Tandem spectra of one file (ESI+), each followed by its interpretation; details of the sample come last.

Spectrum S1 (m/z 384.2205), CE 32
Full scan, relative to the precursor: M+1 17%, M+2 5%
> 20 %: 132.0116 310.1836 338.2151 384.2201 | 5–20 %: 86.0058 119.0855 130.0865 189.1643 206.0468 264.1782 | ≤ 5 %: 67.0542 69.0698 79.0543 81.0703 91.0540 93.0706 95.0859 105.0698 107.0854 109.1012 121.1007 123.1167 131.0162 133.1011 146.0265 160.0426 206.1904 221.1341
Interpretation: C20H34NO4S+; most likely C20H33NO4S as [M+H]+. No structure assigned. Estimated probability 0.95. Elutes at 13.8 min.
Annotated peaks: 384.2201 = C20H34NO4S+ precursor | 338.2151 = C19H32NO2S+ | 310.1836 = C17H28NO2S+ | 264.1782 = C16H26NS+ | 206.1904 = C14H24N+ | 189.1643 = C14H21+ | 160.0426 = C6H10NO2S+ | 146.0265 = C5H8NO2S+ | 133.1011 = C10H13+ | 132.0116 = C4H6NO2S+ | 131.0162 = C5H7O2S+ | 130.0865 = C6H12NO2+ | 123.1167 = C9H15+ | 121.1007 = C9H13+ | 119.0855 = C9H11+ | 109.1012 = C8H13+ | 107.0854 = C8H11+ | 105.0698 = C8H9+ | 95.0859 = C7H11+ | 93.0706 = C7H9+ | 91.0540 = C7H7+ | 86.0058 = C3H4NS+ | 81.0703 = C6H9+ | 79.0543 = C6H7+ | 69.0698 = C5H9+ | 67.0542 = C5H7+

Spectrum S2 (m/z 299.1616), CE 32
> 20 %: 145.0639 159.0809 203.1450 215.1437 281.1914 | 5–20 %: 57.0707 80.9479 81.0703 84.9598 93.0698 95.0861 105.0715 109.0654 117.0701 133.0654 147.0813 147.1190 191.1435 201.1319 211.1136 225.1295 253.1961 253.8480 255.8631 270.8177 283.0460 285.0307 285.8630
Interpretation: Composition C17H24NaO3+; not identified further. This ion alone may not settle the call. Estimated probability 0.92. Elutes at 14.5 min.
Annotated peaks: 215.1437 = C15H19O+ | 191.1435 = C13H19O+ | 159.0809 = C11H11O+ | 147.0813 = C10H11O+ | 133.0654 = C9H9O+ | 117.0701 = C9H9+ | 109.0654 = C7H9O+ | 95.0861 = C7H11+ | 93.0698 = C7H9+ | 81.0703 = C6H9+ | 57.0707 = C4H9+

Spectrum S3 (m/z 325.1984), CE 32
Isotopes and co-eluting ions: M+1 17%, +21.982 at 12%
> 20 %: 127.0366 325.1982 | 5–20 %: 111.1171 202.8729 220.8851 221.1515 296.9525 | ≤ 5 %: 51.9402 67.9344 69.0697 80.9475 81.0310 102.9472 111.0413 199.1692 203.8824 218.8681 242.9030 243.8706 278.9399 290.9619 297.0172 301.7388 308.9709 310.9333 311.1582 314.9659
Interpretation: C16H30NaO5+; most likely C16H30O5 as [M+Na]+. No structure assigned. Estimated probability 0.92. Elutes at 13.7 min.
Ranked candidates for C16H30O5 [M+Na]+: CC(C)C(=O)OCC(C)(C)C(OC(=O)C(C)(C)O)C(C)C (in silico), p=0.07 | CC(C)C(=O)OC(C(C)C)C(C)(C)COC(=O)C(C)(C)O (in silico), p=0.03 | something else, p=0.90
Annotated peaks: 325.1982 = C16H30NaO5+ precursor | 221.1515 = C12H22NaO2+ | 199.1692 = C12H23O2+ | 127.0366 = C4H8NaO3+ | 111.1171 = C8H15+ | 111.0413 = C4H8NaO2+ | 81.0310 = C3H6NaO+ | 69.0697 = C5H9+

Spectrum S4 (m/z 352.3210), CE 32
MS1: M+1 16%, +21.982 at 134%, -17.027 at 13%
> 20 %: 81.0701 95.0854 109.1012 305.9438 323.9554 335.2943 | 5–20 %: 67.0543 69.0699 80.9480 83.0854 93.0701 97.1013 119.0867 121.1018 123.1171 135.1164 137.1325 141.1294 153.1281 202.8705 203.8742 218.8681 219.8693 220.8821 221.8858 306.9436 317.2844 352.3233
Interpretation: Composition C22H42NO2+; not identified further. Estimated probability 0.99. Elutes at 15.8 min.
Annotated peaks: 352.3233 = C22H42NO2+ precursor | 335.2943 = C22H39O2+ | 317.2844 = C22H37O+ | 153.1281 = C10H17O+ | 137.1325 = C10H17+ | 135.1164 = C10H15+ | 123.1171 = C9H15+ | 121.1018 = C9H13+ | 109.1012 = C8H13+ | 97.1013 = C7H13+ | 95.0854 = C7H11+ | 93.0701 = C7H9+ | 83.0854 = C6H11+ | 81.0701 = C6H9+ | 69.0699 = C5H9+ | 67.0543 = C5H7+

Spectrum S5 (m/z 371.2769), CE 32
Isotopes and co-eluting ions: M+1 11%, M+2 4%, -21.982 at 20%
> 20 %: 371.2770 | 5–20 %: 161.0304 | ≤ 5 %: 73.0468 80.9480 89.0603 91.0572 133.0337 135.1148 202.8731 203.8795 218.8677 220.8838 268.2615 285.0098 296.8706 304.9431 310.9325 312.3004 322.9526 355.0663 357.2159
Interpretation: No annotation. Elutes at 15.4 min.

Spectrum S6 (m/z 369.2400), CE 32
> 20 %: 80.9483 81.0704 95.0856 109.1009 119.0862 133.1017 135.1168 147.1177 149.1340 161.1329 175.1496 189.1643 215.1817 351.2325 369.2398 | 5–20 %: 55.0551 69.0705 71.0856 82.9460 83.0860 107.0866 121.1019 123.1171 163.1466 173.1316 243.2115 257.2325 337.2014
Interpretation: C22H34NaO3+; most likely C22H34O3 as [M+Na]+. No structure assigned. Estimated probability 0.91. Elutes at 15.3 min.
Ranked candidates for C22H34O3 [M+Na]+: 3Beta-Hydroxy-23,24-Bisnorchol-5-Enic Acid, CC(C(=O)O)C1CCC2C3CC=C4CC(O)CCC4(C)C3CCC12C, p=0.11 | Androstanolone propionate, CCC(=O)OC1CCC2C3CCC4CC(=O)CCC4(C)C3CCC12C, p=0.07 | COC(=O)CC1CCC2C3CC=C4CC(O)CCC4(C)C3CCC12C, p=0.05 | something else, p=0.77
Annotated peaks: 369.2398 = C22H34NaO3+ precursor | 243.2115 = C18H27+ | 189.1643 = C14H21+ | 161.1329 = C12H17+ | 147.1177 = C11H15+ | 135.1168 = C10H15+ | 133.1017 = C10H13+ | 123.1171 = C9H15+ | 121.1019 = C9H13+ | 119.0862 = C9H11+ | 109.1009 = C8H13+ | 107.0866 = C8H11+ | 95.0856 = C7H11+ | 83.0860 = C6H11+ | 81.0704 = C6H9+ | 71.0856 = C5H11+ | 69.0705 = C5H9+ | 55.0551 = C4H7+

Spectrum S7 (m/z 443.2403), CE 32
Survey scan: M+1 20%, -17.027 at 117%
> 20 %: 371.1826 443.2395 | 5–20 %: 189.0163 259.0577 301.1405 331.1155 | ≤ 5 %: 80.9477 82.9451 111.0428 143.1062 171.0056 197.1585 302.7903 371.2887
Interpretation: C24H36NaO6+; most likely C24H36O6 as [M+Na]+. No structure assigned. Class: Benzene and substituted derivatives. Estimated probability 0.93. Elutes at 15.2 min.
Annotated peaks: 443.2395 = C24H36NaO6+ precursor | 371.1826 = C20H28NaO5+ | 331.1155 = C16H20NaO6+ | 301.1405 = C16H22NaO4+ | 259.0577 = C12H12NaO5+ | 189.0163 = C8H6NaO4+ | 143.1062 = C8H15O2+

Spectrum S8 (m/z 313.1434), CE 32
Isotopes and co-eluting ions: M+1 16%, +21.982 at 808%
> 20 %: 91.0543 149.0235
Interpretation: Benzyl butyl phthalate, CCCCOC(=O)c1ccccc1C(=O)OCc1ccccc1 or a close isomer (C19H20O4, [M+H]+). Estimated probability 0.91. Elutes at 14.3 min.
Ranked candidates for C19H20O4 [M+H]+: Benzyl butyl phthalate, CCCCOC(=O)c1ccccc1C(=O)OCc1ccccc1, p=0.91 | something else, p=0.09
Annotated peaks: 149.0235 = C8H5O3+ | 91.0543 = C7H7+

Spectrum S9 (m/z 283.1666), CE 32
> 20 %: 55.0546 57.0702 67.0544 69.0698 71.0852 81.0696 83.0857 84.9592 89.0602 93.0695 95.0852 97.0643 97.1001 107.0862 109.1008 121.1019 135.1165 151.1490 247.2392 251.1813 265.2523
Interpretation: Composition C17H24NaO2+; not identified further. This ion alone may not settle the call. Estimated probability 0.91. Elutes at 15.1 min.
Annotated peaks: 151.1490 = C11H19+ | 135.1165 = C10H15+ | 121.1019 = C9H13+ | 109.1008 = C8H13+ | 107.0862 = C8H11+ | 97.0643 = C6H9O+ | 95.0852 = C7H11+ | 93.0695 = C7H9+ | 83.0857 = C6H11+ | 81.0696 = C6H9+ | 71.0852 = C5H11+ | 69.0698 = C5H9+ | 67.0544 = C5H7+ | 57.0702 = C4H9+ | 55.0546 = C4H7+

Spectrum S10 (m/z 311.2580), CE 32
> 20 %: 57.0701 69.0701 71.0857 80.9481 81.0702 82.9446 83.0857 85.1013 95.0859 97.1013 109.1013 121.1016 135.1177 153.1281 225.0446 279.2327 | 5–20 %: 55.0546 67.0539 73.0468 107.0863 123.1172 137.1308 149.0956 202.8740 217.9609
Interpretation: Composition C19H35O3+; not identified further. Estimated probability 0.99. Elutes at 15.2 min.
Annotated peaks: 279.2327 = C18H31O2+ | 153.1281 = C10H17O+ | 149.0956 = C10H13O+ | 135.1177 = C10H15+ | 123.1172 = C9H15+ | 121.1016 = C9H13+ | 109.1013 = C8H13+ | 107.0863 = C8H11+ | 97.1013 = C7H13+ | 95.0859 = C7H11+ | 85.1013 = C6H13+ | 83.0857 = C6H11+ | 81.0702 = C6H9+ | 71.0857 = C5H11+ | 69.0701 = C5H9+ | 67.0539 = C5H7+ | 57.0701 = C4H9+ | 55.0546 = C4H7+

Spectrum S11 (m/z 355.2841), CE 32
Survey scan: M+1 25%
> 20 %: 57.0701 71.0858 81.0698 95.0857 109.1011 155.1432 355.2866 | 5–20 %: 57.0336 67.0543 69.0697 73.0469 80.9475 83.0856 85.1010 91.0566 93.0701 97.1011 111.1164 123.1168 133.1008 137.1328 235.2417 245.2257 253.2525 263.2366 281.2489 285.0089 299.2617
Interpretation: Composition C21H39O4+; not identified further. Estimated probability 1.00. Elutes at 15.1 min.
Annotated peaks: 355.2866 = C21H39O4+ precursor | 263.2366 = C18H31O+ | 253.2525 = C17H33O+ | 245.2257 = C18H29+ | 235.2417 = C17H31+ | 155.1432 = C10H19O+ | 137.1328 = C10H17+ | 133.1008 = C10H13+ | 123.1168 = C9H15+ | 111.1164 = C8H15+ | 109.1011 = C8H13+ | 97.1011 = C7H13+ | 95.0857 = C7H11+ | 93.0701 = C7H9+ | 85.1010 = C6H13+ | 83.0856 = C6H11+ | 81.0698 = C6H9+ | 71.0858 = C5H11+ | 69.0697 = C5H9+ | 67.0543 = C5H7+ | 57.0701 = C4H9+ | 57.0336 = C3H5O+

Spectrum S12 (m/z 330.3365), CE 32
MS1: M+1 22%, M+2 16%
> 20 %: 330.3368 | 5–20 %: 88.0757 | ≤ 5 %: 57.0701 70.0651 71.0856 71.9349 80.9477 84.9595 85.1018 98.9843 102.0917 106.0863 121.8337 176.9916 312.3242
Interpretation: Composition C20H44NO2+; not identified further. Class: Fatty Acyls. Estimated probability 0.97. Elutes at 14.0 min.
Annotated peaks: 330.3368 = C20H44NO2+ precursor | 85.1018 = C6H13+ | 71.0856 = C5H11+ | 57.0701 = C4H9+

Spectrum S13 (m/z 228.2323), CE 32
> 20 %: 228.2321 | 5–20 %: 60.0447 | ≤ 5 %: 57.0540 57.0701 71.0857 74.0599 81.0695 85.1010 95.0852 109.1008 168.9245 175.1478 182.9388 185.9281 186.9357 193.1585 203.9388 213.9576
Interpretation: C14H30NO+; most likely C14H29NO as [M+H]+. No structure assigned. Estimated probability 0.98. Elutes at 15.4 min.
Ranked candidates for C14H29NO [M+H]+: N-dodecylacetamide, CCCCCCCCCCCCNC(C)=O, p=0.33 | something else, p=0.67
Annotated peaks: 228.2321 = C14H30NO+ precursor | 109.1008 = C8H13+ | 95.0852 = C7H11+ | 85.1010 = C6H13+ | 81.0695 = C6H9+ | 74.0599 = C3H8NO+ | 71.0857 = C5H11+ | 60.0447 = C2H6NO+ | 57.0701 = C4H9+

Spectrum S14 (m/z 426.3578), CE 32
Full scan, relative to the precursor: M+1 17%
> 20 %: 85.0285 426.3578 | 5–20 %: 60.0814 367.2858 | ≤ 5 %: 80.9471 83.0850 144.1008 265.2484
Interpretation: Lipid: CAR 18:1 (C25H47NO4, [M+H]+). Elutes at 14.5 min.
Annotated peaks: 426.3578 = C25H48NO4+ precursor | 367.2858 = C22H39O4+ | 85.0285 = C4H5O2+ | 60.0814 = C3H10N+

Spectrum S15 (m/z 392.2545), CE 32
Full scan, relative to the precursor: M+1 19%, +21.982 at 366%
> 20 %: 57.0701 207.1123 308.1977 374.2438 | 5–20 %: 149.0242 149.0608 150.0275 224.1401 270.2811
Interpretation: C21H34N3O4+; most likely C21H33N3O4 as [M+H]+. No structure assigned. Estimated probability 0.74. Elutes at 13.5 min.
Ranked candidates for C21H33N3O4 [M+H]+: CC(C)(C)C(=O)Nc1cc(NC(=O)C(C)(C)C)c(O)c(NC(=O)C(C)(C)C)c1 (in silico), p=0.19 | something else, p=0.81
Annotated peaks: 374.2438 = C21H32N3O3+ | 308.1977 = C16H26N3O3+ | 224.1401 = C11H18N3O2+ | 207.1123 = C11H15N2O2+ | 149.0608 = C9H9O2+ | 149.0242 = C8H5O3+ | 57.0701 = C4H9+

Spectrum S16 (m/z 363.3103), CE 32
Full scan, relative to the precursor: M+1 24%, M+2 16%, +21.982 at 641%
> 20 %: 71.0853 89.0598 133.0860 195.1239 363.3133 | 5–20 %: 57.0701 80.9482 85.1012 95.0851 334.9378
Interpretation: C20H42O5, [M+H]+: 3,6,9,12-Tetraoxatetracosan-1-ol or an isomer (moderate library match). CCCCCCCCCCCCOCCOCCOCCOCCO Chain, branch and double-bond positions are not determined. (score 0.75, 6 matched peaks). Elutes at 15.8 min.
Annotated peaks: 363.3133 = C20H43O5+ precursor | 85.1012 = C6H13+ | 71.0853 = C5H11+ | 57.0701 = C4H9+

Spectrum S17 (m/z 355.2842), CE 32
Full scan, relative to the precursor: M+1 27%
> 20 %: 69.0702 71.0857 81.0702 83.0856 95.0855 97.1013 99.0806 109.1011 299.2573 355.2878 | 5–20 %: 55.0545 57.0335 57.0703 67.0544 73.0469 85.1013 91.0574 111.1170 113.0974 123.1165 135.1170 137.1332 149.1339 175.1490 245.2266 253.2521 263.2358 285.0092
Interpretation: Not annotated. Elutes at 15.0 min.

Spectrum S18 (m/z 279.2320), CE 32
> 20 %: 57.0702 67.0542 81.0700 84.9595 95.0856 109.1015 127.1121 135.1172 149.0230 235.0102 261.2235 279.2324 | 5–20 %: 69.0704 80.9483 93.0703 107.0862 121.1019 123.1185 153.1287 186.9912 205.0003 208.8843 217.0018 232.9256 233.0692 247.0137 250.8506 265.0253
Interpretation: Composition C18H31O2+; not identified further. Estimated probability 1.00. Elutes at 14.1 min.
Annotated peaks: 279.2324 = C18H31O2+ precursor | 135.1172 = C10H15+ | 127.1121 = C8H15O+ | 121.1019 = C9H13+ | 109.1015 = C8H13+ | 107.0862 = C8H11+ | 95.0856 = C7H11+ | 93.0703 = C7H9+ | 81.0700 = C6H9+ | 69.0704 = C5H9+ | 67.0542 = C5H7+ | 57.0702 = C4H9+

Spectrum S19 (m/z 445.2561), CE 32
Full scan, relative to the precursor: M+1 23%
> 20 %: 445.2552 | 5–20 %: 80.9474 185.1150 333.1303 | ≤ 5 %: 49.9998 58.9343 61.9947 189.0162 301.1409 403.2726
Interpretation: C24H38NaO6+; most likely C24H38O6 as [M+Na]+. No structure assigned. Estimated probability 0.94. Elutes at 14.7 min.
Annotated peaks: 445.2552 = C24H38NaO6+ precursor | 333.1303 = C16H22NaO6+ | 301.1409 = C16H22NaO4+ | 189.0162 = C8H6NaO4+ | 185.1150 = C8H18NaO3+

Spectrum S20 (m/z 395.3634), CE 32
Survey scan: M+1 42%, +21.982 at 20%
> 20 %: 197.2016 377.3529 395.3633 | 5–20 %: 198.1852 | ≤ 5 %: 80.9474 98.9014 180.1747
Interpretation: Ion formula probably C24H47N2O2+. Estimated probability 0.78. Elutes at 14.0 min.
Annotated peaks: 395.3633 = C24H47N2O2+ precursor | 377.3529 = C24H45N2O+ | 198.1852 = C12H24NO+ | 197.2016 = C12H25N2+ | 180.1747 = C12H22N+

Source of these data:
Sample origin: Homo sapiens
Instrument: Thermo Q Exactive HF-X Orbitrap
Sample: birth outcome: Not-live birth; material: seminal plasma; clinical group: normal semen quality; chromatography: Reversed phase; Acquity UPLC HSS T3 C18 (100 x 2.1mm, 1.8um); seminal quality: NSQ
Dataset: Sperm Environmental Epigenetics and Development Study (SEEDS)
